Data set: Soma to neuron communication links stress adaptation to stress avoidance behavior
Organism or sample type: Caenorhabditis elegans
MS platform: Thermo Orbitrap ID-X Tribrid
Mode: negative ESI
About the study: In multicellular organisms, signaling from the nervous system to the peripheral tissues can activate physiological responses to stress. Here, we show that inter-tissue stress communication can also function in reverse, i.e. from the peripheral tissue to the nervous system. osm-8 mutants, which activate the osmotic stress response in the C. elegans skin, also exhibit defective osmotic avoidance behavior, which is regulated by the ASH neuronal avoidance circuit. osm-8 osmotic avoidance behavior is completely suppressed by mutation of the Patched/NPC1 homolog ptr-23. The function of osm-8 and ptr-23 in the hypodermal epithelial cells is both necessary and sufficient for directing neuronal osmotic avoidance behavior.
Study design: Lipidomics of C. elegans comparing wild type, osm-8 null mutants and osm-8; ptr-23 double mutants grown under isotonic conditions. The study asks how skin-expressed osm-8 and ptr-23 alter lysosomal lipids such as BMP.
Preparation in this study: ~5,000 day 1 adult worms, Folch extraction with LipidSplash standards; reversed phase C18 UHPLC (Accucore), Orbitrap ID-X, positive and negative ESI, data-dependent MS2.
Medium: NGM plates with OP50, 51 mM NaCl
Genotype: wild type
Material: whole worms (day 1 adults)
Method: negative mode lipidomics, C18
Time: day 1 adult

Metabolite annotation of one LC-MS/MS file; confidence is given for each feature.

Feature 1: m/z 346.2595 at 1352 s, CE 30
59.0138 [100%] "C2H3O2-"; 121.0296 [11%] "C7H5O2-"; 159.0672 [8%] "C7H11O4-"; 180.9250 [8%]; 188.9566 [7%]; 235.9744 [19%]
Best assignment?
Ion formula C18H36NO5-; adduct and structure open. (p = 0.98).
Ranked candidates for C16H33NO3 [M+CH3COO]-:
- Lauryl diethanolamide, CCCCCCCCCCCC(=O)N(CCO)CCO: 0.28
- N-[2-(2-hydroxyethoxy)ethyl]dodecanamide, CCCCCCCCCCCC(=O)NCCOCCO: 0.04
- none of these: 0.68

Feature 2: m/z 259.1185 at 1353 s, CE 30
57.0346 [8%] "C3H5O-"; 59.0138 [29%] "C2H3O2-"; 61.9885 [7%]; 73.0294 [9%] "C3H5O2-"; 87.0086 [30%] "C3H3O3-"; 87.0452 [7%] "C4H7O2-"; 94.9252 [7%]; 94.9809 [5%]; 97.0660 [6%] "C6H9O-"; 99.0450 [12%] "C5H7O2-"; 99.9260 [6%]; 111.0818 [6%] "C7H11O-"; 112.9860 [6%]; 119.9473 [5%]; 121.0294 [100%] "C7H5O2-"; 143.0707 [10%] "C7H11O3-"; 200.8585 [21%]; 259.1193 [74%] "C12H19O6- (precursor)"
Best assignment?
Ion formula C12H19O6-; adduct and structure open. (p = 0.97)

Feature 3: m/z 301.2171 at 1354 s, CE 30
59.0140 [28%] "C2H3O2-"; 112.0632 [11%]; 121.0293 [100%] "C7H5O2-"; 301.2154 [21%] "C20H29O2- (precursor)"
What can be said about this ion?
Ion formula C20H29O2-; adduct and structure open. (p = 0.95)

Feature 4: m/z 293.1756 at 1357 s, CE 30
59.0139 [8%] "C2H3O2-"; 61.9883 [26%]; 63.9924 [3%]; 112.9852 [3%]; 129.0557 [3%]; 166.0624 [5%]; 192.1158 [12%] "C12H16O2-•"; 193.1597 [100%] "C13H21O-"; 194.1629 [4%]; 208.0730 [9%]; 211.9295 [4%]; 220.1471 [4%]; 221.1547 [11%] "C14H21O2- loss of C3H4O2"; 236.1053 [12%] "C13H16O4-•"; 249.1844 [55%]; 293.1768 [62%] "C17H25O4- (precursor)"
Identity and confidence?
Ion formula C17H25O4-; adduct and structure open. (p = 0.99)

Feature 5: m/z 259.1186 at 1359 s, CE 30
57.0347 [6%] "C3H5O-"; 59.0138 [31%] "C2H3O2-"; 61.9885 [7%]; 73.0296 [8%] "C3H5O2-"; 87.0086 [33%] "C3H3O3-"; 94.9252 [7%]; 97.0659 [6%] "C6H9O-"; 99.0451 [9%] "C5H7O2-"; 99.9259 [5%]; 111.0816 [5%] "C7H11O-"; 112.9859 [5%]; 113.0615 [4%] "C6H9O2-"; 119.9473 [6%]; 121.0294 [100%] "C7H5O2-"; 143.0715 [11%] "C7H11O3-"; 199.0983 [5%] "C10H15O4- loss of C2H4O2"; 200.8586 [21%]; 259.1193 [69%] "C12H19O6- (precursor)"
What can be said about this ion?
Ion formula C12H19O6-; adduct and structure open. (p = 0.97)

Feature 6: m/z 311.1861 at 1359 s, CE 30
60.8893 [27%]; 83.0260 [29%]; 223.2071 [100%] "C15H27O- loss of C2O4"; 257.2915 [25%]
Annotation?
Ion formula C17H27O5-; adduct and structure open. (p = 0.90)

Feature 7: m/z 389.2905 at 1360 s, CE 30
59.0139 [100%] "C2H3O2-"
Annotation?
Ion formula C21H41O6-; adduct and structure open. (p = 0.97)

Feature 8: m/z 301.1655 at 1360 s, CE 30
59.0139 [16%] "C2H3O2-"; 61.8874 [11%]; 72.9932 [10%] "C2HO3-"; 112.9847 [10%]; 121.0294 [100%] "C7H5O2-"; 181.0384 [10%]; 301.1679 [13%] "C15H25O6- (precursor)"
What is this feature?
Ion formula C15H25O6-; adduct and structure open. (p = 0.96)
